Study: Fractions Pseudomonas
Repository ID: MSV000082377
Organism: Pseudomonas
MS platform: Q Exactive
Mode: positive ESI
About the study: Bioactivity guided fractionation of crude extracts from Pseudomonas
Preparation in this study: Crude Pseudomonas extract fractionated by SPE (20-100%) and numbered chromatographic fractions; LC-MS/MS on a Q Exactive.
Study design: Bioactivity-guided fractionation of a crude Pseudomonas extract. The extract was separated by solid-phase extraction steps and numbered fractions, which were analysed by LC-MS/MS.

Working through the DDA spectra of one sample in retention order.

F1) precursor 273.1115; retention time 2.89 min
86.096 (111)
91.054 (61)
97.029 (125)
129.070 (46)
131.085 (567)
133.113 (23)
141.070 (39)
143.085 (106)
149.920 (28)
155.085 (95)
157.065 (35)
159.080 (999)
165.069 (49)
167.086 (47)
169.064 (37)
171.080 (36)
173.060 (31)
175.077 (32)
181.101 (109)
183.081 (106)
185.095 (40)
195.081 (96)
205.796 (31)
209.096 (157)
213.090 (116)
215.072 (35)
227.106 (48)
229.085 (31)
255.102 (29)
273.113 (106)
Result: Level 4: C16H17O4+.
Assigned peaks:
273.113: precursor
227.106: C15H15O2+ (loss of CH2O2)
213.090: C14H13O2+ (loss of C2H4O2)
209.096: C15H13O+ (loss of CH2O2 + H2O)
195.081: C14H11O+ (loss of C2H6O3)
185.095: C13H13O+ (loss of C3H4O3)
183.081: C13H11O+ (loss of C3H6O3)
181.101: C14H13+ (loss of C2H4O4)
167.086: C13H11+
165.069: C13H9+
159.080: C11H11O+
155.085: C12H11+
143.085: C11H11+
131.085: C10H11+
129.070: C10H9+
97.029: C5H5O2+
91.054: C7H7+

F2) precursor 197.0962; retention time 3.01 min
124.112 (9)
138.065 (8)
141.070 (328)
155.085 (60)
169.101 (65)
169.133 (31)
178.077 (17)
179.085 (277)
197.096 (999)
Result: Likely formula C14H12O ([M+H]+, ion C14H13O+). (p = 0.98).
Assigned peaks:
197.096: precursor
179.085: C14H11+ (loss of H2O)
169.101: C13H13+ (loss of CO)
155.085: C12H11+ (loss of C2H2O)
141.070: C11H9+ (loss of C3H4O)
Candidates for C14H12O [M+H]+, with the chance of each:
12% 1-Keto-1,2,3,4-tetrahydrophenanthrene, O=C1CCCc2c1ccc1ccccc21
6% 2,3-dihydro-1H-phenanthren-4-one, O=C1CCCc2ccc3ccccc3c21
82% other

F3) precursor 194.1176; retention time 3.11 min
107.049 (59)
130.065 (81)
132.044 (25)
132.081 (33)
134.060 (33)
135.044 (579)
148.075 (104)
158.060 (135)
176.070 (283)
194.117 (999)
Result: Ion formula C11H16NO2+; adduct and structure open. (p = 1.00).
Assigned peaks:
194.117: precursor
148.075: C9H10NO+ (loss of C2H6O)
135.044: C8H7O2+ (loss of C3H9N)
134.060: C8H8NO+ (loss of C3H8O)
132.081: C9H10N+ (loss of C2H6O2)
132.044: C8H6NO+ (loss of C3H10O)
130.065: C9H8N+ (loss of C2H8O2)
107.049: C7H7O+ (loss of C4H9NO)
Candidates, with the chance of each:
14% isoproterenol, CC(C)NCC(O)c1ccc(O)c(O)c1 as [M+H-H2O]+
6% 2-phenyl-2-(propan-2-ylamino)acetic acid, CC(C)NC(C(=O)O)c1ccccc1 as [M+H]+
5% (4-carboxyphenyl)methyl-trimethylazanium, C[N+](C)(C)Cc1ccc(C(=O)O)cc1 as [M]+
4% 2-phenyl-2-(propylamino)acetic acid, CCCNC(C(=O)O)c1ccccc1 as [M+H]+
71% other

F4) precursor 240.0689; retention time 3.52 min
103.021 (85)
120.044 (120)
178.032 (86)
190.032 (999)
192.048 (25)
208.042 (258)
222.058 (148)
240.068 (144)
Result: Likely formula C11H13NO3S ([M+H]+, ion C11H14NO3S+). (p = 0.97).
Assigned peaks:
240.068: precursor
222.058: C11H12NO2S+ (loss of H2O)
208.042: C10H10NO2S+ (loss of CH4O)
190.032: C10H8NOS+ (loss of CH6O2)
178.032: C9H8NOS+ (loss of C2H6O2)
120.044: C7H6NO+
103.021: C4H7OS+
Candidates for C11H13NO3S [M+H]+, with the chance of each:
9% COC(O)C1CSC(c2ccccc2O)=N1 (in silico)
4% COCC1(O)CSC(c2ccccc2O)=N1 (in silico)
3% COC1(CO)CSC(c2ccccc2O)=N1 (in silico)
3% COC1SC(c2ccccc2O)=NC1CO (in silico)
81% other

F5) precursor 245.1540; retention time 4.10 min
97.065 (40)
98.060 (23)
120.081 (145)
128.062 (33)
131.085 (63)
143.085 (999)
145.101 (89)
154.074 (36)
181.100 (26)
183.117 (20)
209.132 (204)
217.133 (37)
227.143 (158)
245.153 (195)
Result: The ion is best explained as C16H21O2+.
Assigned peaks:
245.153: precursor
227.143: C16H19O+ (loss of H2O)
209.132: C16H17+ (loss of 2 H2O)
145.101: C11H13+
143.085: C11H11+
131.085: C10H11+
97.065: C6H9O+

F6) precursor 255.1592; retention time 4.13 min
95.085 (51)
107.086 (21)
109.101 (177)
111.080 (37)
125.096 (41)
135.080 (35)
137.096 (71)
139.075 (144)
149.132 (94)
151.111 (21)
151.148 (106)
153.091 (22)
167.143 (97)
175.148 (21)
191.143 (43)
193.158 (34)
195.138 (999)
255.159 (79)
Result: Likely formula C14H22O4 ([M+H]+, ion C14H23O4+). (p = 0.91).
Assigned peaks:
255.159: precursor
195.138: C12H19O2+ (loss of C2H4O2)
191.143: C13H19O+ (loss of CH2O2 + H2O)
167.143: C11H19O+ (loss of C3H4O3)
151.148: C11H19+
149.132: C11H17+
139.075: C8H11O2+
137.096: C9H13O+
125.096: C8H13O+
109.101: C8H13+
95.085: C7H11+

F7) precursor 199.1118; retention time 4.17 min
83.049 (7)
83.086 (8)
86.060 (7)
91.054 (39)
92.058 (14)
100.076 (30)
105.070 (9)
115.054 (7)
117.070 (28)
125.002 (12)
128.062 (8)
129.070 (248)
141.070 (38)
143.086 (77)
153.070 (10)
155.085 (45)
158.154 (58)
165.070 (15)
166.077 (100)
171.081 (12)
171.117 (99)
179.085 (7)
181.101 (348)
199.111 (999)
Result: Ion formula C14H15O+; adduct and structure open. (p = 1.00).
Assigned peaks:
199.111: precursor
181.101: C14H13+ (loss of H2O)
171.117: C13H15+ (loss of CO)
166.077: C13H10+•
165.070: C13H9+ (loss of CH6O)
155.085: C12H11+ (loss of C2H4O)
143.086: C11H11+ (loss of C3H4O)
141.070: C11H9+ (loss of C3H6O)
129.070: C10H9+ (loss of C4H6O)
117.070: C9H9+ (loss of C5H6O)
91.054: C7H7+

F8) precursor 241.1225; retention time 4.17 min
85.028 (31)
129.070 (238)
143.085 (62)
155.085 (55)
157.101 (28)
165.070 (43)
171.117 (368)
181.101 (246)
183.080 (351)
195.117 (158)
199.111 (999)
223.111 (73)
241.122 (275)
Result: Ion formula C16H17O2+; adduct and structure open. (p = 1.00).
Assigned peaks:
241.122: precursor
223.111: C16H15O+ (loss of H2O)
199.111: C14H15O+ (loss of C2H2O)
195.117: C15H15+ (loss of CH2O2)
183.080: C13H11O+ (loss of C3H6O)
181.101: C14H13+ (loss of C2H4O2)
171.117: C13H15+ (loss of C3H2O2)
165.070: C13H9+ (loss of C3H8O2)
155.085: C12H11+ (loss of C4H6O2)
143.085: C11H11+ (loss of C5H6O2)
129.070: C10H9+
